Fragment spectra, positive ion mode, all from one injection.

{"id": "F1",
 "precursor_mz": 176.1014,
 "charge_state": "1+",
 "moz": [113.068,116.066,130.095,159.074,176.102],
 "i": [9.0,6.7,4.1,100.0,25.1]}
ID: Citrulline, C6H13N3O3, [M+H]+, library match (level 2). SMILES C(=O)(O)C(N)CCCNC(N)=O. Eluted at 0.3 min.
Annotated peaks: 176.102 = C6H14N3O3+ precursor; 159.074 = C6H11N2O3+ loss of NH3; 130.095 = C5H12N3O+ loss of CH2O2

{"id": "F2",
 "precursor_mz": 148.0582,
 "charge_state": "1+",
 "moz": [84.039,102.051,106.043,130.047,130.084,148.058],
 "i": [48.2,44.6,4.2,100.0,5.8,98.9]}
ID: Composition C3H11NNaO4+; not identified further. This ion alone may not settle the call. Eluted at 0.3 min.
Annotated peaks: 148.058 = C3H11NNaO4+ precursor; 130.047 = C3H9NNaO3+ loss of H2O

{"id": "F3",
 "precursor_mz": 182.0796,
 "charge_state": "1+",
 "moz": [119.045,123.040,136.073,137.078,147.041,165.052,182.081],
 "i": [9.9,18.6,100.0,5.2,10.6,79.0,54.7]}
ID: C9H11NO3, seen as [M+H]+. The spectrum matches Tyrosine, c1cc(O)ccc1CC(N)C(=O)O (MSI level 2). Eluted at 0.3 min.
Annotated peaks: 182.081 = C9H12NO3+ precursor; 165.052 = C9H9O3+ loss of NH3

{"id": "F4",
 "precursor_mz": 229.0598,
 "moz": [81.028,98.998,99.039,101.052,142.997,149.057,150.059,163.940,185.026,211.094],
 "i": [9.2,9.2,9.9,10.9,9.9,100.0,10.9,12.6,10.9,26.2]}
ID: Unknown. Eluted at 0.6 min.

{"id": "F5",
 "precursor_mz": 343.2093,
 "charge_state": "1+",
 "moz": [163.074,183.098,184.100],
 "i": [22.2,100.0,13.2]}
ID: Composition C16H32NaO6+; not identified further. Eluted at 1.5 min.
Annotated peaks: 183.098 = C8H16NaO3+

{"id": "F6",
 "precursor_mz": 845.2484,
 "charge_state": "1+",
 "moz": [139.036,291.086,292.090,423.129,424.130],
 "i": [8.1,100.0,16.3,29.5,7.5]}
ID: Composition C40H45O20+; not identified further. Eluted at 2.1 min.
Possible structures for C20H22O10 [2M+H]+ (probability): Oc1ccc(C2Oc3cc(OC4OCC(O)C(O)C4O)cc(O)c3CC2O)cc1O: 30%; OCC1OC(Oc2cc(O)c3c(c2)OC(c2ccc(O)c(O)c2)C(O)C3)C(O)C1O: 8%; something else: 62%
Annotated peaks: 291.086 = C15H15O6+

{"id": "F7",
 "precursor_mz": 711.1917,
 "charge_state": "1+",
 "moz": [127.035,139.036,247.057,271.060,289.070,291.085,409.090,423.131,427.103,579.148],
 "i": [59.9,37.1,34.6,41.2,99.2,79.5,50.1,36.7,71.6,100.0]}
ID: Ion C35H35O16+, likely [M+H]+ of C35H34O16; structure open. Eluted at 2.2 min.
Possible structures for C35H34O16 [M+H]+ (probability): Oc1cc(O)c2c(c1)OC(c1ccc(O)c(O)c1)C(OC1OCC(O)C(O)C1O)C2c1c(O)cc(O)c2c1OC(c1ccc(O)c(O)c1)C(O)C2 (in silico): 9%; Oc1cc(O)c2c(c1)OC(c1ccc(O)c(O)c1)C(O)C2c1c(OC2OCC(O)C(O)C2O)cc(O)c2c1OC(c1ccc(O)c(O)c1)C(O)C2: 7%; something else: 84%
Annotated peaks: 579.148 = C30H27O12+; 409.090 = C22H17O8+; 291.085 = C15H15O6+; 289.070 = C15H13O6+; 271.060 = C15H11O5+; 247.057 = C13H11O5+

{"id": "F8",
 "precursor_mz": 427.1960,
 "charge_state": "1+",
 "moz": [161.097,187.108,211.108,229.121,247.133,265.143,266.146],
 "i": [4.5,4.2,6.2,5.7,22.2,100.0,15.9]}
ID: Ion C21H31O9+, likely [M+H]+ of C21H30O9; structure open. Eluted at 2.2 min.
Annotated peaks: 265.143 = C15H21O4+; 247.133 = C15H19O3+; 229.121 = C15H17O2+; 161.097 = C11H13O+

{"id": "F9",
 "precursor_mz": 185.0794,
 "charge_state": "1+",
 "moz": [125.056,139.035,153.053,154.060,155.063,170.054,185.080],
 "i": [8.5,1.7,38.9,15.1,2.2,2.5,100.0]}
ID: [M+H]+, C9H12O4, O(C)c1cc(O)cc(OC)c1OC, 3,4,5-Trimethoxyphenol [level 2]. Eluted at 2.2 min.
Annotated peaks: 185.080 = C9H13O4+ precursor; 153.053 = C8H9O3+ loss of CH4O

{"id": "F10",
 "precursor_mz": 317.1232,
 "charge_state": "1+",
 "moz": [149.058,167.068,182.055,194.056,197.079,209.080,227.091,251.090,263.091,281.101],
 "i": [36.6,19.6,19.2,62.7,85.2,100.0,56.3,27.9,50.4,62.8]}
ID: Ion C14H21O8+, likely [M+H]+ of C14H20O8; structure open. Eluted at 2.3 min.
Annotated peaks: 281.101 = C14H17O6+ loss of 2 H2O; 263.091 = C14H15O5+ loss of 3 H2O; 251.090 = C13H15O5+ loss of CH6O3; 227.091 = C11H15O5+ loss of C3H6O3; 209.080 = C11H13O4+; 197.079 = C10H13O4+; 167.068 = C9H11O3+; 149.058 = C9H9O2+

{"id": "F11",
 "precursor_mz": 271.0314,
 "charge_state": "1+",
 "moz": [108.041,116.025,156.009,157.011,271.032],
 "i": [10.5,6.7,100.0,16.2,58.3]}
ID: Level 2: sulfamethizole | C9H10N4O2S2 | [M+H]+ | Cc1nnc(NS(=O)(=O)c2ccc(N)cc2)s1. Eluted at 2.4 min.

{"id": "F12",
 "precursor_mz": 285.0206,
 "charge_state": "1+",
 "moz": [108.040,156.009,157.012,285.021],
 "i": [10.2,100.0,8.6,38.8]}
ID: [M+H]+ of C10H9ClN4O2S: Sulfachloropyridazine, Nc1ccc(S(=O)(=O)Nc2ccc(Cl)nn2)cc1. Likely class: Benzene and substituted derivatives. Eluted at 2.6 min.
Possible structures for C10H9ClN4O2S [M+H]+ (probability): Sulfachloropyridazine, Nc1ccc(S(=O)(=O)Nc2ccc(Cl)nn2)cc1: 91%; Sulfaclozine, Nc1ccc(S(=O)(=O)Nc2cncc(Cl)n2)cc1: 4%; something else: 5%

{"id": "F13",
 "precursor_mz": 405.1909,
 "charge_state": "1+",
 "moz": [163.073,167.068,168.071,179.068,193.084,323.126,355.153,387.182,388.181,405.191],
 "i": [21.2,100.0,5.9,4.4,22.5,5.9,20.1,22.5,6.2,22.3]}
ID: Composition C22H29O7+; not identified further. Eluted at 2.7 min.
Annotated peaks: 405.191 = C22H29O7+ precursor; 387.182 = C22H27O6+ loss of H2O; 355.153 = C21H23O5+ loss of CH6O2; 323.126 = C20H19O4+ loss of C2H10O3; 193.084 = C11H13O3+; 179.068 = C10H11O3+; 167.068 = C9H11O3+; 163.073 = C10H11O2+

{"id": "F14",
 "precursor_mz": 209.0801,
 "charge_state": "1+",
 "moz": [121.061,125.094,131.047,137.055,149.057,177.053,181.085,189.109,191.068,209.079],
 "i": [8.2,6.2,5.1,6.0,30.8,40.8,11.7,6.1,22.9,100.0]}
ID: Composition C11H13O4+; not identified further. Eluted at 2.8 min.
Possible structures for C11H12O4 [M+H]+ (probability): Sinapaldehyde, COc1cc(C=CC=O)cc(OC)c1O: 22%; COC(=O)C1=CC2OC1(C)C1(CC1)C2=O: 6%; COC(=O)C1=COC2OCC3=CCC1C32: 4%; something else: 68%
Annotated peaks: 209.079 = C11H13O4+ precursor; 191.068 = C11H11O3+ loss of H2O; 181.085 = C10H13O3+ loss of CO; 177.053 = C10H9O3+ loss of CH4O; 149.057 = C9H9O2+ loss of C2H4O2; 131.047 = C9H7O+ loss of C2H6O3; 125.094 = C8H13O+ loss of C3O3

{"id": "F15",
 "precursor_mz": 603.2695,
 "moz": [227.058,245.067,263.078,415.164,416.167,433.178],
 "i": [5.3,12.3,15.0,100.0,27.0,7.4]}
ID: No annotation. Eluted at 2.8 min.

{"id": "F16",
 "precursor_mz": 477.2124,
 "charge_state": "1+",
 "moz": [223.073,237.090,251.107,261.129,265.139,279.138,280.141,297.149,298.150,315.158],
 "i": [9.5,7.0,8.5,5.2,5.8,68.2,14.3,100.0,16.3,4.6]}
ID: Ion C25H33O9+, likely [M+H]+ of C25H32O9; structure open. Eluted at 2.9 min.
Annotated peaks: 315.158 = C19H23O4+; 297.149 = C19H21O3+; 279.138 = C19H19O2+; 261.129 = C19H17O+; 251.107 = C17H15O2+; 237.090 = C16H13O2+; 223.073 = C15H11O2+

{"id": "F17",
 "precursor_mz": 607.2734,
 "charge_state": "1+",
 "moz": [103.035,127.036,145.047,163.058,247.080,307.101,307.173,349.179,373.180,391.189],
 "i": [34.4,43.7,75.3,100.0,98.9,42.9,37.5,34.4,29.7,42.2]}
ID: Ion C31H43O12+, likely [M+H]+ of C31H42O12; structure open. Eluted at 3.2 min.
Annotated peaks: 373.180 = C18H29O8+; 349.179 = C23H25O3+; 307.173 = C14H27O7+; 307.101 = C12H19O9+; 247.080 = C10H15O7+; 163.058 = C6H11O5+; 145.047 = C6H9O4+

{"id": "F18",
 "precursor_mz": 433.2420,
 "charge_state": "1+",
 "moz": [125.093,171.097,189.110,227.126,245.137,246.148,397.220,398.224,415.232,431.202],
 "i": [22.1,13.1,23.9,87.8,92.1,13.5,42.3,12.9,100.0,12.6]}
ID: Tentative composition C21H37O9+. Eluted at 3.5 min.
Annotated peaks: 415.232 = C21H35O8+ loss of H2O; 397.220 = C21H33O7+ loss of 2 H2O; 245.137 = C12H21O5+; 227.126 = C12H19O4+; 189.110 = C9H17O4+

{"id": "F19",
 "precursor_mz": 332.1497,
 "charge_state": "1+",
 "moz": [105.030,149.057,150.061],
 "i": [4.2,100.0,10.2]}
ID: [M+NH4]+ of C18H18O5: Diethylene glycol dibenzoate, O=C(OCCOCCOC(=O)c1ccccc1)c1ccccc1. Eluted at 4.2 min.
Possible structures for C18H18O5 [M+NH4]+ (probability): Diethylene glycol dibenzoate, O=C(OCCOCCOC(=O)c1ccccc1)c1ccccc1: 97%; something else: 3%
Annotated peaks: 149.057 = C9H9O2+ (piece *CCOC(=O)c1ccccc1)

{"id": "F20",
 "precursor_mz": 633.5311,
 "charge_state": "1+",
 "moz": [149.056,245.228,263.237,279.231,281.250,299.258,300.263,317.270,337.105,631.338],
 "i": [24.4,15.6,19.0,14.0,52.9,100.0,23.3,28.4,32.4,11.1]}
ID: Composition C36H73O8+; not identified further. Eluted at 4.3 min.
Annotated peaks: 317.270 = C18H37O4+; 299.258 = C18H35O3+; 279.231 = C18H31O2+; 263.237 = C18H31O+; 245.228 = C18H29+

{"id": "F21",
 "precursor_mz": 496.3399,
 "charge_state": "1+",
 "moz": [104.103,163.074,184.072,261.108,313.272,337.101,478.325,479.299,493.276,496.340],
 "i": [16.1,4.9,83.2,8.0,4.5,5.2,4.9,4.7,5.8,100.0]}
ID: Composition C24H51NO7P+; not identified further. Eluted at 4.4 min.
Annotated peaks: 496.340 = C24H51NO7P+ precursor; 478.325 = C24H49NO6P+ loss of H2O; 313.272 = C19H37O3+; 261.108 = C8H22O7P+; 184.072 = C5H15NO4P+; 163.074 = C10H11O2+

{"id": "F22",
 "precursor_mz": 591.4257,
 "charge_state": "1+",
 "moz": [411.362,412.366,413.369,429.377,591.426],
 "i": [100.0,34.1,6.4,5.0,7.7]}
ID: Ion C35H59O7+, likely [M+H]+ of C35H58O7; structure open. Eluted at 5.3 min.
Possible structures for C35H58O7 [M+H]+ (probability): CCC(CCC(C)C1CCC2C3C(=O)C=C4CC(OC5OC(CO)C(O)C(O)C5O)CCC4(C)C3CCC12C)C(C)C: 47%; something else: 53%
Annotated peaks: 591.426 = C35H59O7+ precursor; 411.362 = C29H47O+

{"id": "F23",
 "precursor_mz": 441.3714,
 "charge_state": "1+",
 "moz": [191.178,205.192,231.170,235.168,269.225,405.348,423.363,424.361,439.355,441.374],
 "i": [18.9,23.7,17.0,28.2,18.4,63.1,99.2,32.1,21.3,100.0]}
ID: Ion C30H49O2+, likely [M+H]+ of C30H48O2; structure open. Eluted at 5.5 min.
Annotated peaks: 441.374 = C30H49O2+ precursor; 423.363 = C30H47O+ loss of H2O; 405.348 = C30H45+ loss of 2 H2O; 269.225 = C20H29+; 235.168 = C15H23O2+; 205.192 = C15H25+; 191.178 = C14H23+

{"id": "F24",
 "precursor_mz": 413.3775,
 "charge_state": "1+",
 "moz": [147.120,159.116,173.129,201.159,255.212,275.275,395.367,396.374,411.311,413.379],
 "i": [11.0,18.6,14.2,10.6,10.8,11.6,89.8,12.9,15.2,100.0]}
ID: Composition C29H49O+; not identified further. Eluted at 5.7 min.
Possible structures for C29H48O [M+H]+ (probability): 4,4-dimethyl-8,14-cholestadien-3beta-ol, CC(C)CCCC(C)C1CC=C2C3=C(CCC21C)C1(C)CCC(O)C(C)(C)C1CC3: 14%; something else: 86%
Annotated peaks: 413.379 = C29H49O+ precursor; 395.367 = C29H47+ loss of H2O; 275.275 = C20H35+; 255.212 = C19H27+; 159.116 = C12H15+

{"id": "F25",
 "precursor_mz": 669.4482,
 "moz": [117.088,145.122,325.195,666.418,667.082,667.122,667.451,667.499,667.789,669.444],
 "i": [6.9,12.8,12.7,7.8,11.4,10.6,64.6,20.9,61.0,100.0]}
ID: Unknown. Eluted at 5.7 min.

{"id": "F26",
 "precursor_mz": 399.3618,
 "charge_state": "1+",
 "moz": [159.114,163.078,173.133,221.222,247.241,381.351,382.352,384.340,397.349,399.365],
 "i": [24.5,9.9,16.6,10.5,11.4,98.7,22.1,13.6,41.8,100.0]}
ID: Composition C28H47O+; not identified further. Eluted at 5.8 min.
Possible structures for C28H46O [M+H]+ (probability): ergosta-5,7-dien-3betabeta-ol, CC(C)C(C)CCC(C)C1CCC2C3=CC=C4CC(O)CCC4(C)C3CCC21C: 10%; 19-methyl-9,10-seco-5,7,10(19)-cholestatrien-3-ol, CC=C1CCC(O)CC1=CC=C1CCCC2(C)C1CCC2C(C)CCCC(C)C: 9%; episterol, C=C(CCC(C)C1CCC2C3=CCC4CC(O)CCC4(C)C3CCC21C)C(C)C: 9%; something else: 72%
Annotated peaks: 399.365 = C28H47O+ precursor; 381.351 = C28H45+ loss of H2O; 247.241 = C18H31+; 173.133 = C13H17+

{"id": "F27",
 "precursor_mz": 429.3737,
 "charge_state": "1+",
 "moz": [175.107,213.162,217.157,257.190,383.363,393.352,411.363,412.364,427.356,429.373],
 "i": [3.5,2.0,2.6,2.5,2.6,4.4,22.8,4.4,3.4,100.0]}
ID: Composition C29H49O2+; not identified further. Eluted at 6.1 min.
Possible structures for C29H48O2 [M+H]+ (probability): Stigmastane-3,6-dione, CCC(CCC(C)C1CCC2C3CC(=O)C4CC(=O)CCC4(C)C3CCC12C)C(C)C: 30%; CCC(CCC(C)C1CCC2C3C(=O)C=C4CC(O)CCC4(C)C3CCC12C)C(C)C: 9%; CCC(CCC(C)C1CCC2C3C(C=O)=C4CC(O)CCC4(C)C3CCC12C)C(C)C: 8%; CCC(CCC(C)C1CCC2C3CCC45OC4C(=O)CCC5(C)C3CCC12C)C(C)C: 7%; something else: 46%
Annotated peaks: 429.373 = C29H49O2+ precursor; 411.363 = C29H47O+ loss of H2O; 393.352 = C29H45+ loss of 2 H2O; 383.363 = C28H47+ loss of CH2O2; 257.190 = C18H25O+; 217.157 = C15H21O+; 213.162 = C16H21+

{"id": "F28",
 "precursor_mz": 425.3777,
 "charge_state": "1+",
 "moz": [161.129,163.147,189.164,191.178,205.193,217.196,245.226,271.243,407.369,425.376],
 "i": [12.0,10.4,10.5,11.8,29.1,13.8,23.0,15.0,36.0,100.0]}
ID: Composition C30H49O+; not identified further. Eluted at 6.5 min.
Annotated peaks: 425.376 = C30H49O+ precursor; 407.369 = C30H47+ loss of H2O; 271.243 = C20H31+; 245.226 = C18H29+; 217.196 = C16H25+; 205.193 = C15H25+; 191.178 = C14H23+; 189.164 = C14H21+; 163.147 = C12H19+

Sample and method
Species: Homo sapiens
MS platform: maXis
Sample: material: skin; clinical group: healthy
Project: DrugMetabolism
Tags: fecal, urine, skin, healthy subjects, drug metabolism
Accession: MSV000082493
